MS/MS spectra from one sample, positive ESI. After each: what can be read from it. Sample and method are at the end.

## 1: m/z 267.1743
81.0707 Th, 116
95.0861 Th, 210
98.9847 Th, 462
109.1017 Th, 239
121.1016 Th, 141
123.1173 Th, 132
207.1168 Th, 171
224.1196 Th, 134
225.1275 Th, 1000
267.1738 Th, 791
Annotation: Ion formula C19H23O+; adduct and structure open. (p = 0.95). Observed at 10.7 min.
Assigned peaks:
  81.0707 = C6H9+
  95.0861 = C7H11+
  109.1017 = C8H13+
  121.1016 = C9H13+
  123.1173 = C9H15+
  207.1168 = C16H15+ (C3H8O lost)
  224.1196 = C16H16O+•
  225.1275 = C16H17O+ (C3H6 lost)
  267.1738 = C19H23O+ (precursor)

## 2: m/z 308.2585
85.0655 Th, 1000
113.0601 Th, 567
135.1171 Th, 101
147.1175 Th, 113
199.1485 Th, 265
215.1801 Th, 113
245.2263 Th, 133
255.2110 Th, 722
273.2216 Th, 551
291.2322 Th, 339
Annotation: Likely formula C19H30O2 ([M+NH4]+, ion C19H34NO2+). (p = 0.94). Observed at 10.8 min.
Possible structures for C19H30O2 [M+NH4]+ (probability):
  0.11 Androsterone, CC12CCC3C(CCC4CC(O)CCC43C)C1CCC2=O
  0.11 3-Hydroxyandrostan-16-one, CC12CCC3C(CCC4CC(O)CCC43C)C1CC(=O)C2
  0.78 not listed
Assigned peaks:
  85.0655 = C5H9O+
  113.0601 = C6H9O2+
  135.1171 = C10H15+
  147.1175 = C11H15+
  215.1801 = C16H23+ (C3H11NO2 lost)
  245.2263 = C18H29+ (CH5NO2 lost)
  255.2110 = C19H27+ (2 H2O + NH3 lost)
  273.2216 = C19H29O+ (H2O + NH3 lost)
  291.2322 = C19H31O2+ (NH3 lost)

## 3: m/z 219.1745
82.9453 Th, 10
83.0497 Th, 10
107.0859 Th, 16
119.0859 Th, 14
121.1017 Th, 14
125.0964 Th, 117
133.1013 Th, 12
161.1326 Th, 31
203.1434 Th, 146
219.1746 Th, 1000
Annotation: Ion formula C15H23O+; adduct and structure open. (p = 1.00). Observed at 10.9 min.
Assigned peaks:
  83.0497 = C5H7O+
  107.0859 = C8H11+
  119.0859 = C9H11+
  121.1017 = C9H13+ (C6H10O lost)
  125.0964 = C8H13O+ (C7H10 lost)
  133.1013 = C10H13+ (C5H10O lost)
  161.1326 = C12H17+ (C3H6O lost)
  203.1434 = C14H19O+ (CH4 lost)
  219.1746 = C15H23O+ (precursor)

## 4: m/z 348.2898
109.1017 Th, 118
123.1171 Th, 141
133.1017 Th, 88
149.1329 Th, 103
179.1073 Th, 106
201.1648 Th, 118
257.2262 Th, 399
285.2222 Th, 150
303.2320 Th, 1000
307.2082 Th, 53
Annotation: Ion formula C22H38NO2+; adduct and structure open. (p = 0.94). Observed at 11.0 min.
Assigned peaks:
  109.1017 = C8H13+
  123.1171 = C9H15+
  133.1017 = C10H13+
  149.1329 = C11H17+
  179.1073 = C11H15O2+
  201.1648 = C15H21+
  257.2262 = C19H29+ (C3H9NO2 lost)
  285.2222 = C20H29O+ (C2H9NO lost)
  303.2320 = C20H31O2+ (C2H7N lost)

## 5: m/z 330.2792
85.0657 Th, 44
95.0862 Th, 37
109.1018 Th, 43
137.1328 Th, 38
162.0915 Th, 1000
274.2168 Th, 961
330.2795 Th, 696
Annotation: Ion formula C22H36NO+; adduct and structure open. (p = 1.00). Observed at 11.0 min.
Assigned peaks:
  85.0657 = C5H9O+
  109.1018 = C8H13+
  162.0915 = C10H12NO+
  274.2168 = C18H28NO+ (C4H8 lost)
  330.2795 = C22H36NO+ (precursor)

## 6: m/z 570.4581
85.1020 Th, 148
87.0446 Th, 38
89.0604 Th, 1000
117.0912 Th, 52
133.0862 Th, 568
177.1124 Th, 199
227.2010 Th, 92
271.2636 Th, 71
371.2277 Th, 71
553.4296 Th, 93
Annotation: Likely formula C29H60O9 ([M+NH4]+, ion C29H64NO9+). Likely class: Organooxygen compounds. (p = 0.92). Observed at 11.1 min.
Possible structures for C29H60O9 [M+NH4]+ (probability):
  0.26 CCCCCCCCCCCC(C)OCCOCCOCCOCCOCCOCCOCCOCCO
  0.14 CCCCCCCCCCCCCOCCOCCOCCOCCOCCOCCOCCOCCO
  0.04 CCCCCCCCCCC(CC)OCCOCCOCCOCCOCCOCCOCCOCCO (in silico)
  0.03 CCCCCCC(CCCCCC)OCCOCCOCCOCCOCCOCCOCCOCCO (in silico)
  0.53 not listed
Assigned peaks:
  85.1020 = C6H13+
  89.0604 = C4H9O2+
  117.0912 = C6H13O2+
  133.0862 = C6H13O3+
  177.1124 = C8H17O4+
  227.2010 = C14H27O2+
  271.2636 = C17H35O2+
  371.2277 = C16H35O9+

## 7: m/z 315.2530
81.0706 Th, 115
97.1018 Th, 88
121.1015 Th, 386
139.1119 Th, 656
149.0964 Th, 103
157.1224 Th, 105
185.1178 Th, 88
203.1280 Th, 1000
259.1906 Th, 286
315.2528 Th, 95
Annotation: Level 2: Dibutyl sebacate | C18H34O4 | [M+H]+ | CCCCOC(=O)CCCCCCCCC(=O)OCCCC. Observed at 11.1 min.
Assigned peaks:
  81.0706 = C6H9+
  97.1018 = C7H13+
  121.1015 = C9H13+
  139.1119 = C9H15O+
  149.0964 = C10H13O+
  157.1224 = C9H17O2+ from *CCCCC(=O)OCCCC
  185.1178 = C10H17O3+
  203.1280 = C10H19O4+
  259.1906 = C14H27O4+ from *OC(=O)CCCCCCCCC(=O)OCCCC
  315.2528 = C18H35O4+ (precursor)

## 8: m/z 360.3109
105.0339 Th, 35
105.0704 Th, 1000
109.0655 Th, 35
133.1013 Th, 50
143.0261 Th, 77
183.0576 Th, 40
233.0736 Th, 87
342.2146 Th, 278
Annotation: Ion formula C20H42NO4+; adduct and structure open. This ion alone may not settle the call. (p = 0.97). Observed at 11.1 min.
Assigned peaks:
  105.0704 = C8H9+
  133.1013 = C10H13+

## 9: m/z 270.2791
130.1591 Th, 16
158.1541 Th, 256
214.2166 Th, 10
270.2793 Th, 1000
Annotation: Likely formula C17H35NO ([M+H]+, ion C17H36NO+). (p = 0.92). Observed at 11.2 min.
Possible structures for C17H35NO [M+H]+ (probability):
  0.28 7-methyl-N-octyloctanamide, CCCCCCCCNC(=O)CCCCCC(C)C
  0.11 N-octylnonanamide, CCCCCCCCNC(=O)CCCCCCCC
  0.61 not listed
Assigned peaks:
  130.1591 = C8H20N+
  158.1541 = C9H20NO+
  270.2793 = C17H36NO+ (precursor)

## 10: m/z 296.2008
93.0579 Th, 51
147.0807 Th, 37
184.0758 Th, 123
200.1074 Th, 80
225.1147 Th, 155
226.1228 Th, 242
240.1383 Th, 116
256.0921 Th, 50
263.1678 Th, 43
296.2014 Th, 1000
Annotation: Level 4: C20H26NO+. Observed at 11.2 min.
Assigned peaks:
  93.0579 = C6H7N+•
  147.0807 = C10H11O+
  184.0758 = C12H10NO+
  200.1074 = C13H14NO+ (C7H12 lost)
  225.1147 = C15H15NO+•
  226.1228 = C15H16NO+ (C5H10 lost)
  240.1383 = C16H18NO+ (C4H8 lost)
  263.1678 = C19H21N+•
  296.2014 = C20H26NO+ (precursor)

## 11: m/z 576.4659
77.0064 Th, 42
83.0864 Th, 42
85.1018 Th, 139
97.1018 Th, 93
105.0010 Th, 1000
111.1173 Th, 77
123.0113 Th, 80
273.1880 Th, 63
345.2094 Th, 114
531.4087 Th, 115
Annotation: Likely formula C32H62O5S ([M+NH4]+, ion C32H66NO5S+). (p = 0.95). Observed at 11.2 min.
Assigned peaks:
  77.0064 = C2H5OS+
  83.0864 = C6H11+
  85.1018 = C6H13+
  97.1018 = C7H13+
  105.0010 = C3H5O2S+
  111.1173 = C8H15+
  123.0113 = C3H7O3S+
  273.1880 = C15H29O2S+
  531.4087 = C30H59O5S+ (C2H7N lost)

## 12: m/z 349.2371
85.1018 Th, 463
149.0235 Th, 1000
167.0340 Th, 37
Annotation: Likely formula C21H32O4 ([M+H]+, ion C21H33O4+). (p = 0.98). Observed at 11.3 min.
Possible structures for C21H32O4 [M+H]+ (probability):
  0.12 2-tridecoxycarbonylbenzoic acid, CCCCCCCCCCCCCOC(=O)c1ccccc1C(=O)O
  0.03 2-O-decan-2-yl 1-O-propyl benzene-1,2-dicarboxylate, CCCCCCCCC(C)OC(=O)c1ccccc1C(=O)OCCC
  0.85 not listed
Assigned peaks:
  85.1018 = C6H13+
  149.0235 = C8H5O3+

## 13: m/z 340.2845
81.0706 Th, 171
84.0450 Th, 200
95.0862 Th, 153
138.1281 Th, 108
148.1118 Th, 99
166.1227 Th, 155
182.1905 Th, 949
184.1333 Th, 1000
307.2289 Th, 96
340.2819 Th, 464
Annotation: Ion formula C20H38NO3+; adduct and structure open. (p = 1.00). Observed at 11.5 min.
Assigned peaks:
  81.0706 = C6H9+
  84.0450 = C4H6NO+
  95.0862 = C7H11+
  138.1281 = C9H16N+
  148.1118 = C10H14N+
  166.1227 = C10H16NO+
  182.1905 = C12H24N+
  184.1333 = C10H18NO2+
  340.2819 = C20H38NO3+ (precursor)

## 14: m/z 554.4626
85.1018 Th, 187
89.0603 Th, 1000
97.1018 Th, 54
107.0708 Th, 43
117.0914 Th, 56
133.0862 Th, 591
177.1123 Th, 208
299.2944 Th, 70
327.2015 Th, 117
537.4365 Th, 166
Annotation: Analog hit: Polidocanol | CCCCCCCCCCCCOCCOCCOCCOCCOCCOCCOCCOCCOCCO | [M+NH4]+ | delta -46.0055 | -CH2O2. 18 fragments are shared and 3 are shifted. Formula C29H60O8, [M+NH4]+. The link is tentative. Observed at 11.6 min.
Assigned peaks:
  85.1018 = C6H13+
  97.1018 = C7H13+
  107.0708 = C4H11O3+
  117.0914 = C6H13O2+
  327.2015 = C14H31O8+
  537.4365 = C29H61O8+ (NH3 lost)

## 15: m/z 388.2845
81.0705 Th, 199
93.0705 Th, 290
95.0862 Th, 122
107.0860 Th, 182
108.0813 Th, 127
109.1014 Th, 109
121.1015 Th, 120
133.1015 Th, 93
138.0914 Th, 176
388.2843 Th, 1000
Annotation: Ion formula C24H38NO3+; adduct and structure open. (p = 0.99). Observed at 11.7 min.
Assigned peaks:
  81.0705 = C6H9+
  93.0705 = C7H9+
  95.0862 = C7H11+
  107.0860 = C8H11+
  108.0813 = C7H10N+
  109.1014 = C8H13+
  121.1015 = C9H13+
  133.1015 = C10H13+
  138.0914 = C8H12NO+
  388.2843 = C24H38NO3+ (precursor)

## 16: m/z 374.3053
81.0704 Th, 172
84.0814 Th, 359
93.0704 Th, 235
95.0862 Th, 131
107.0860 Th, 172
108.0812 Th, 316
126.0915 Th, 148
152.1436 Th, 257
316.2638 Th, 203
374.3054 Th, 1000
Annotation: Ion formula C24H40NO2+; adduct and structure open. (p = 0.98). Observed at 11.7 min.
Assigned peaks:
  81.0704 = C6H9+
  84.0814 = C5H10N+
  93.0704 = C7H9+
  95.0862 = C7H11+
  107.0860 = C8H11+
  108.0812 = C7H10N+
  126.0915 = C7H12NO+
  152.1436 = C10H18N+
  316.2638 = C21H34NO+ (C3H6O lost)
  374.3054 = C24H40NO2+ (precursor)

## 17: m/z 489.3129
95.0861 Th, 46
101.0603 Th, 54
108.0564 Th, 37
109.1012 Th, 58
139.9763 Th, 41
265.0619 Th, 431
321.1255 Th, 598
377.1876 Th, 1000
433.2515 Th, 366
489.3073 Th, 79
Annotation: Likely formula C29H45O4P ([M+H]+, ion C29H46O4P+). (p = 0.94). Observed at 11.9 min.
Possible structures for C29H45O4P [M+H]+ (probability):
  0.30 bis(2,4-ditert-butylphenyl) methyl phosphate, COP(=O)(Oc1ccc(C(C)(C)C)cc1C(C)(C)C)Oc1ccc(C(C)(C)C)cc1C(C)(C)C
  0.08 Cc1cc(C(C)(C)C)c(OP(=O)(O)Oc2ccc(C(C)(C)C)cc2C(C)(C)C)c(C(C)(C)C)c1 (in silico)
  0.62 not listed
Assigned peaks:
  95.0861 = C7H11+
  109.1012 = C8H13+
  321.1255 = C17H22O4P+
  377.1876 = C21H30O4P+
  433.2515 = C25H38O4P+ (C4H8 lost)

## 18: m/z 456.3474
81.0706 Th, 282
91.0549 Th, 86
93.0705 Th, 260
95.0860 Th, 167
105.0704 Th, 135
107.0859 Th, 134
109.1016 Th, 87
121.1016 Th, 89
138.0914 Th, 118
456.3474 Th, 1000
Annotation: Ion formula C29H46NO3+; adduct and structure open. (p = 1.00). Observed at 12.7 min.
Assigned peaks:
  81.0706 = C6H9+
  91.0549 = C7H7+
  93.0705 = C7H9+
  95.0860 = C7H11+
  105.0704 = C8H9+
  107.0859 = C8H11+
  109.1016 = C8H13+
  121.1016 = C9H13+
  138.0914 = C8H12NO+
  456.3474 = C29H46NO3+ (precursor)

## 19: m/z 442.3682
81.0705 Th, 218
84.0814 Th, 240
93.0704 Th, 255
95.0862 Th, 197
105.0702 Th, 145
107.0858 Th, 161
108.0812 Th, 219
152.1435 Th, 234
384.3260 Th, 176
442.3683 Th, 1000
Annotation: Ion formula C29H48NO2+; adduct and structure open. (p = 0.99). Observed at 12.7 min.
Assigned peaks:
  81.0705 = C6H9+
  84.0814 = C5H10N+
  93.0704 = C7H9+
  95.0862 = C7H11+
  105.0702 = C8H9+
  107.0858 = C8H11+
  108.0812 = C7H10N+
  152.1435 = C10H18N+
  384.3260 = C26H42NO+ (C3H6O lost)
  442.3683 = C29H48NO2+ (precursor)

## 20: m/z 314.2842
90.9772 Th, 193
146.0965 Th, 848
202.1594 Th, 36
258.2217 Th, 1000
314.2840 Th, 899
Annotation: Ion formula C22H36N+; adduct and structure open. (p = 0.99). Observed at 13.1 min.
Assigned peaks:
  146.0965 = C10H12N+
  258.2217 = C18H28N+ (C4H8 lost)
  314.2840 = C22H36N+ (precursor)

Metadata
Source given for the study: environmental samples
MS platform: Q Exactive
This injection: method: acidic mobile phase; material: seawater dissolved organic matter; setting: surface seawater, pier
Dataset: 2D-DOM I
